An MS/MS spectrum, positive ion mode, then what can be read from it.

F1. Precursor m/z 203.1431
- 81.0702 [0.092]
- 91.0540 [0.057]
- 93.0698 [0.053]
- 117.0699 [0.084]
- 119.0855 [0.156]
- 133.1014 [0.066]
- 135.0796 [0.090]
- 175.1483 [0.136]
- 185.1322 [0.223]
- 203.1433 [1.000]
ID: Ion formula C14H19O+; adduct and structure open. Observed at 231 s.
Peaks: 81.0702 = C6H9+ | 91.0540 = C7H7+ | 93.0698 = C7H9+ | 117.0699 = C9H9+ | 119.0855 = C9H11+ | 133.1014 = C10H13+ | 135.0796 = C9H11O+ | 175.1483 = C13H19+ | 185.1322 = C14H17+ | 203.1433 = C14H19O+ (precursor)

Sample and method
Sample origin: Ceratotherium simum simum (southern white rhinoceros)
Instrument: Q Exactive
Sex: female
Method: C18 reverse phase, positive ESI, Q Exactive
Setting: zoo
Health: healthy
Extract: methanol-water (1:1)
Latitude and longitude as deposited: 32.88 N, 117.23 W
Material: feces
Data set: SD Zoo - Rhino fecal samples 2019
Keywords: Rhino, fecal
Accession: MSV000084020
